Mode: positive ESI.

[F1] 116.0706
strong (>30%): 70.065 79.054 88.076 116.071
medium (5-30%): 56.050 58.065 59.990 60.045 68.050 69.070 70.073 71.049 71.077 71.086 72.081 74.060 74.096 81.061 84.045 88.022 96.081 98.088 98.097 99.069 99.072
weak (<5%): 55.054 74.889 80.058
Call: Ion C5H10NO2+, likely [M+H]+ of C5H9NO2; structure open. It comes off at 613 s.
Peak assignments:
- 116.071: C5H10NO2+ precursor
- 88.076: C4H10NO+ (CO lost)
- 84.045: C4H6NO+ (CH4O lost)
- 74.060: C3H8NO+ (C2H2O lost)
- 72.081: C4H10N+ (CO2 lost)
- 71.049: C4H7O+ (CH3NO lost)
- 70.065: C4H8N+ (CH2O2 lost)
- 68.050: C4H6N+ (CH4O2 lost)
- 60.045: C2H6NO+ (C3H4O lost)
- 58.065: C3H8N+ (C2H2O2 lost)
- 56.050: C3H6N+ (C2H4O2 lost)
- 55.054: C4H7+ (CH3NO2 lost)

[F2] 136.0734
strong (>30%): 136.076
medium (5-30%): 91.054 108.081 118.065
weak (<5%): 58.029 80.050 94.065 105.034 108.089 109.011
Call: Ion formula C8H10NO+; adduct and structure open. It comes off at 608 s.
Peak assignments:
- 136.076: C8H10NO+ precursor
- 118.065: C8H8N+ (H2O lost)
- 108.081: C7H10N+ (CO lost)
- 105.034: C7H5O+ (CH5N lost)
- 94.065: C6H8N+ (C2H2O lost)
- 91.054: C7H7+ (CH3NO lost)
- 80.050: C5H6N+ (C3H4O lost)
- 58.029: C2H4NO+ (C6H6 lost)

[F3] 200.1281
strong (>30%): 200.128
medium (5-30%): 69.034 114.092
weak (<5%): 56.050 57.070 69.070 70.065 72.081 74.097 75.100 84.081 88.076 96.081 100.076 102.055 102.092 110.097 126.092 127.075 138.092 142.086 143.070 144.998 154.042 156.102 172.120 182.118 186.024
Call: Ion formula C10H18NO3+; adduct and structure open. It comes off at 484 s.
Peak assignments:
- 200.128: C10H18NO3+ precursor
- 182.118: C10H16NO2+ (H2O lost)
- 156.102: C8H14NO2+ (C2H4O lost)
- 143.070: C7H11O3+ (C3H7N lost)
- 142.086: C7H12NO2+ (C3H6O lost)
- 138.092: C8H12NO+ (C2H6O2 lost)
- 127.075: C7H11O2+ (C3H7NO lost)
- 126.092: C7H12NO+ (C3H6O2 lost)
- 114.092: C6H12NO+ (C4H6O2 lost)
- 110.097: C7H12N+ (C3H6O3 lost)
- 102.092: C5H12NO+ (C5H6O2 lost)
- 102.055: C4H8NO2+ (C6H10O lost)
- 100.076: C5H10NO+ (C5H8O2 lost)
- 96.081: C6H10N+ (C4H8O3 lost)
- 88.076: C4H10NO+ (C6H8O2 lost)
- 84.081: C5H10N+ (C5H8O3 lost)
- 74.097: C4H12N+ (C6H6O3 lost)
- 72.081: C4H10N+ (C6H8O3 lost)
- 70.065: C4H8N+ (C6H10O3 lost)
- 69.070: C5H9+ (C5H9NO3 lost)
- 69.034: C4H5O+ (C6H13NO2 lost)
- 57.070: C4H9+ (C6H9NO3 lost)
- 56.050: C3H6N+ (C7H12O3 lost)

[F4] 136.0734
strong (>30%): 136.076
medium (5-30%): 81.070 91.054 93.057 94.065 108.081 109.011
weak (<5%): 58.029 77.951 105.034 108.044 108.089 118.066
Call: Ion formula C8H10NO+; adduct and structure open. It comes off at 629 s.
Peak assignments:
- 136.076: C8H10NO+ precursor
- 118.066: C8H8N+ (H2O lost)
- 108.081: C7H10N+ (CO lost)
- 108.044: C6H6NO+ (C2H4 lost)
- 105.034: C7H5O+ (CH5N lost)
- 94.065: C6H8N+ (C2H2O lost)
- 93.057: C6H7N+•
- 91.054: C7H7+ (CH3NO lost)
- 81.070: C6H9+ (C2HNO lost)
- 58.029: C2H4NO+ (C6H6 lost)

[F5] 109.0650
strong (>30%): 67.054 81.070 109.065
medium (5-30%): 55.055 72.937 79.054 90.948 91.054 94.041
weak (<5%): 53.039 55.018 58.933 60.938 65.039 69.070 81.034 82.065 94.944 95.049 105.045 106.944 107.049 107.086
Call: Ion formula C7H9O+; adduct and structure open. It comes off at 291 s.
Peak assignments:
- 109.065: C7H9O+ precursor
- 94.041: C6H6O+•
- 91.054: C7H7+ (H2O lost)
- 81.070: C6H9+ (CO lost)
- 79.054: C6H7+ (CH2O lost)
- 67.054: C5H7+ (C2H2O lost)
- 55.055: C4H7+ (C3H2O lost)
- 53.039: C4H5+ (C3H4O lost)

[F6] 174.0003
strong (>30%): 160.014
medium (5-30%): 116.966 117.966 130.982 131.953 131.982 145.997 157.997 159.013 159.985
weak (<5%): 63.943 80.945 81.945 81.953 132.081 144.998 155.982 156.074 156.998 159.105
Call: Not annotated. It comes off at 344 s.

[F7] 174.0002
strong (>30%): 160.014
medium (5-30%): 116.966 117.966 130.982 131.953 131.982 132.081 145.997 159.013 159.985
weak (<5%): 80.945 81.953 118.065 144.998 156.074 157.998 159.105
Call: Not annotated. It comes off at 398 s.

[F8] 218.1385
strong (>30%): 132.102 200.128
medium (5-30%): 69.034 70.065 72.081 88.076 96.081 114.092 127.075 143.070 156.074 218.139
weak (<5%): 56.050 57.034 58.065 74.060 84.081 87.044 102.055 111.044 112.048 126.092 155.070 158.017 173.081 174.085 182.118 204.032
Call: Ion formula C10H20NO4+; adduct and structure open. It comes off at 484 s.
Peak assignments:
- 218.139: C10H20NO4+ precursor
- 200.128: C10H18NO3+ (H2O lost)
- 143.070: C7H11O3+ (C3H9NO lost)
- 132.102: C6H14NO2+ (C4H6O2 lost)
- 127.075: C7H11O2+ (C3H9NO2 lost)
- 114.092: C6H12NO+ (C4H8O3 lost)
- 96.081: C6H10N+ (C4H10O4 lost)
- 88.076: C4H10NO+ (C6H10O3 lost)
- 72.081: C4H10N+ (C6H10O4 lost)
- 70.065: C4H8N+ (C6H12O4 lost)
- 69.034: C4H5O+ (C6H15NO3 lost)

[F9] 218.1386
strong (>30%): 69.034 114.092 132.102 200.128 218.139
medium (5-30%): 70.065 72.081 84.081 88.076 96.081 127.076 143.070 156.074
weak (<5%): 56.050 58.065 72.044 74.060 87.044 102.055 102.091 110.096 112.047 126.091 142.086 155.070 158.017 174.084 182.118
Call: Ion formula C10H20NO4+; adduct and structure open. It comes off at 505 s.
Peak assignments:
- 218.139: C10H20NO4+ precursor
- 200.128: C10H18NO3+ (H2O lost)
- 182.118: C10H16NO2+ (2 H2O lost)
- 143.070: C7H11O3+ (C3H9NO lost)
- 132.102: C6H14NO2+ (C4H6O2 lost)
- 127.076: C7H11O2+ (C3H9NO2 lost)
- 114.092: C6H12NO+ (C4H8O3 lost)
- 96.081: C6H10N+ (C4H10O4 lost)
- 88.076: C4H10NO+ (C6H10O3 lost)
- 84.081: C5H10N+ (C5H10O4 lost)
- 72.081: C4H10N+ (C6H10O4 lost)
- 70.065: C4H8N+ (C6H12O4 lost)
- 69.034: C4H5O+ (C6H15NO3 lost)

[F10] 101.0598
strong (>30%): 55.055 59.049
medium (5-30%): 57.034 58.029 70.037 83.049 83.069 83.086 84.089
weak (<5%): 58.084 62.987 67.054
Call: Ion formula C5H9O2+; adduct and structure open. Possibly formed in the source. It comes off at 317 s.
Peak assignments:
- 83.049: C5H7O+ (H2O lost)
- 59.049: C3H7O+ (C2H2O lost)
- 57.034: C3H5O+ (C2H4O lost)
- 55.055: C4H7+ (CH2O2 lost)

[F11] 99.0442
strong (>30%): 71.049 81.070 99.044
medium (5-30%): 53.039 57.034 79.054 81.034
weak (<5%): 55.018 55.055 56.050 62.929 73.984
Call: Ion formula C5H7O2+; adduct and structure open. It comes off at 297 s.
Peak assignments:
- 99.044: C5H7O2+ precursor
- 81.034: C5H5O+ (H2O lost)
- 71.049: C4H7O+ (CO lost)
- 57.034: C3H5O+ (C2H2O lost)
- 55.055: C4H7+ (CO2 lost)
- 55.018: C3H3O+ (C2H4O lost)
- 53.039: C4H5+ (CH2O2 lost)
Chance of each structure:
- Levulinic acid, CC(=O)CCC(=O)O as [M+H-H2O]+ 30%
- 2-methylbut-2-enedial, CC(C=O)=CC=O as [M+H]+ 5%
- alpha-Angelica lactone, CC1=CCC(=O)O1 as [M+H]+ 3%
- none of these 62%

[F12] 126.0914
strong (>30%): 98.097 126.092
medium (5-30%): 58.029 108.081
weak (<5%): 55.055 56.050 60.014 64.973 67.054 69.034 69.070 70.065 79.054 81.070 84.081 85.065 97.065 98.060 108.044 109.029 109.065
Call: Ion formula C7H12NO+; adduct and structure open. It comes off at 600 s.
Peak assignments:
- 126.092: C7H12NO+ precursor
- 109.065: C7H9O+ (NH3 lost)
- 108.081: C7H10N+ (H2O lost)
- 98.097: C6H12N+ (CO lost)
- 98.060: C5H8NO+ (C2H4 lost)
- 97.065: C6H9O+ (CH3N lost)
- 84.081: C5H10N+ (C2H2O lost)
- 81.070: C6H9+ (CH3NO lost)
- 70.065: C4H8N+ (C3H4O lost)
- 69.070: C5H9+ (C2H3NO lost)
- 69.034: C4H5O+ (C3H7N lost)
- 67.054: C5H7+ (C2H5NO lost)
- 58.029: C2H4NO+ (C5H8 lost)
- 55.055: C4H7+ (C3H5NO lost)

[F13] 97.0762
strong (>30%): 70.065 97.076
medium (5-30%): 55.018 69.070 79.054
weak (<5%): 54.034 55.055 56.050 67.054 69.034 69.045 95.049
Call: Ion C5H9N2+, likely [M+H]+ of C5H8N2; structure open. It comes off at 359 s.
Peak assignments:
- 97.076: C5H9N2+ precursor
- 70.065: C4H8N+ (HCN lost)
- 55.055: C4H7+ (CH2N2 lost)
Chance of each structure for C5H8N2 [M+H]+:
- pyrrolidine-2-carbonitrile, N#CC1CCCN1 30%
- none of these 70%

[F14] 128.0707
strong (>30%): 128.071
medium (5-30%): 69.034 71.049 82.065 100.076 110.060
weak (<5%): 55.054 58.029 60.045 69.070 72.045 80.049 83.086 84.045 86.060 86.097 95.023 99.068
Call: Ion C6H10NO2+, likely [M+H]+ of C6H9NO2; structure open. It comes off at 408 s.
Peak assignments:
- 128.071: C6H10NO2+ precursor
- 110.060: C6H8NO+ (H2O lost)
- 100.076: C5H10NO+ (CO lost)
- 82.065: C5H8N+ (CH2O2 lost)
- 80.049: C5H6N+ (CH4O2 lost)
- 72.045: C3H6NO+ (C3H4O lost)
- 71.049: C4H7O+ (C2H3NO lost)
- 69.070: C5H9+ (CHNO2 lost)
- 69.034: C4H5O+ (C2H5NO lost)
- 60.045: C2H6NO+ (C4H4O lost)
- 58.029: C2H4NO+ (C4H6O lost)
- 55.054: C4H7+ (C2H3NO2 lost)

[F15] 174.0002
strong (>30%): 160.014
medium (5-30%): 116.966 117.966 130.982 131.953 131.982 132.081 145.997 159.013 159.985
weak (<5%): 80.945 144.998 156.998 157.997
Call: Not annotated. It comes off at 421 s.

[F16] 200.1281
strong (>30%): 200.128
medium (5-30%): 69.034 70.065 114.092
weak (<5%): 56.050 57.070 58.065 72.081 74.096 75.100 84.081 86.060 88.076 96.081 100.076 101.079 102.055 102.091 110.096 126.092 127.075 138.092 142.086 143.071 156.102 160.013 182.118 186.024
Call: Ion formula C10H18NO3+; adduct and structure open. It comes off at 506 s.
Peak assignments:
- 200.128: C10H18NO3+ precursor
- 182.118: C10H16NO2+ (H2O lost)
- 156.102: C8H14NO2+ (C2H4O lost)
- 143.071: C7H11O3+ (C3H7N lost)
- 142.086: C7H12NO2+ (C3H6O lost)
- 138.092: C8H12NO+ (C2H6O2 lost)
- 127.075: C7H11O2+ (C3H7NO lost)
- 126.092: C7H12NO+ (C3H6O2 lost)
- 114.092: C6H12NO+ (C4H6O2 lost)
- 110.096: C7H12N+ (C3H6O3 lost)
- 102.091: C5H12NO+ (C5H6O2 lost)
- 102.055: C4H8NO2+ (C6H10O lost)
- 100.076: C5H10NO+ (C5H8O2 lost)
- 96.081: C6H10N+ (C4H8O3 lost)
- 88.076: C4H10NO+ (C6H8O2 lost)
- 86.060: C4H8NO+ (C6H10O2 lost)
- 84.081: C5H10N+ (C5H8O3 lost)
- 74.096: C4H12N+ (C6H6O3 lost)
- 72.081: C4H10N+ (C6H8O3 lost)
- 70.065: C4H8N+ (C6H10O3 lost)
- 69.034: C4H5O+ (C6H13NO2 lost)
- 58.065: C3H8N+ (C7H10O3 lost)
- 57.070: C4H9+ (C6H9NO3 lost)
- 56.050: C3H6N+ (C7H12O3 lost)

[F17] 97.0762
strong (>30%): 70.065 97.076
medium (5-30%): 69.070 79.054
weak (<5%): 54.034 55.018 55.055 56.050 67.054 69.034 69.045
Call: Ion C5H9N2+, likely [M+H]+ of C5H8N2; structure open. It comes off at 326 s.
Peak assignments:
- 97.076: C5H9N2+ precursor
- 70.065: C4H8N+ (HCN lost)
- 54.034: C3H4N+ (C2H5N lost)
Chance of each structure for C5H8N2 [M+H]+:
- pyrrolidine-2-carbonitrile, N#CC1CCCN1 30%
- none of these 70%

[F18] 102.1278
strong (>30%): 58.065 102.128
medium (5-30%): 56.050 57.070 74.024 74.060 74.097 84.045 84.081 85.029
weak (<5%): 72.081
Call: Ion C6H16N+, likely [M+H]+ of C6H15N; structure open. Likely class: Organonitrogen compounds. It comes off at 525 s.
Peak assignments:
- 102.128: C6H16N+ precursor
- 74.097: C4H12N+ (C2H4 lost)
- 58.065: C3H8N+ (C3H8 lost)
- 57.070: C4H9+ (C2H7N lost)
Chance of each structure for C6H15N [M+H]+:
- Triethylamine, CCN(CC)CC 56%
- hexylamine, CCCCCCN 4%
- none of these 40%

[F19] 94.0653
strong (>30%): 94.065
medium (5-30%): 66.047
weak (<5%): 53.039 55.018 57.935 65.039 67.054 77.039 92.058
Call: Ion formula C6H8N+; adduct and structure open. It comes off at 518 s.
Peak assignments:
- 94.065: C6H8N+ precursor
- 77.039: C6H5+ (NH3 lost)
- 67.054: C5H7+ (HCN lost)
- 65.039: C5H5+ (CH3N lost)
- 53.039: C4H5+ (C2H3N lost)

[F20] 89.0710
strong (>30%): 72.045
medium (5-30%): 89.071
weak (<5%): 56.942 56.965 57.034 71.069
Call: Ion formula C3H9N2O+; adduct and structure open. It comes off at 570 s.
Peak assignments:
- 89.071: C3H9N2O+ precursor
- 72.045: C3H6NO+ (NH3 lost)

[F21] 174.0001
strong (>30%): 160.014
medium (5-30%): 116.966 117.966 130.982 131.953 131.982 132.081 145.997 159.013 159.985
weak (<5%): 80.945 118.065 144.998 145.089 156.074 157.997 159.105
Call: Unassigned. It comes off at 497 s.

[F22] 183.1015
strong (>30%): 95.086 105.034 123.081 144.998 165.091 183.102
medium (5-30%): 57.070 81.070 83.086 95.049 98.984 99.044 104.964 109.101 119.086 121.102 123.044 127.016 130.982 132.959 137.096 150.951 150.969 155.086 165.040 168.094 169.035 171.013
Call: Ion formula C10H15O3+; adduct and structure open. It comes off at 467 s.
Peak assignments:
- 183.102: C10H15O3+ precursor
- 165.091: C10H13O2+ (H2O lost)
- 137.096: C9H13O+ (CH2O2 lost)
- 123.081: C8H11O+ (C2H4O2 lost)
- 123.044: C7H7O2+ (C3H8O lost)
- 121.102: C9H13+ (CH2O3 lost)
- 119.086: C9H11+ (CH2O2 + H2O lost)
- 109.101: C8H13+ (C2H2O3 lost)
- 105.034: C7H5O+ (C3H10O2 lost)
- 99.044: C5H7O2+ (C5H8O lost)
- 95.086: C7H11+ (C3H4O3 lost)
- 95.049: C6H7O+ (C4H8O2 lost)
- 83.086: C6H11+ (C4H4O3 lost)
- 81.070: C6H9+ (C4H6O3 lost)
- 57.070: C4H9+ (C6H6O3 lost)

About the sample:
Mass spectrometer: Q Exactive HF
Run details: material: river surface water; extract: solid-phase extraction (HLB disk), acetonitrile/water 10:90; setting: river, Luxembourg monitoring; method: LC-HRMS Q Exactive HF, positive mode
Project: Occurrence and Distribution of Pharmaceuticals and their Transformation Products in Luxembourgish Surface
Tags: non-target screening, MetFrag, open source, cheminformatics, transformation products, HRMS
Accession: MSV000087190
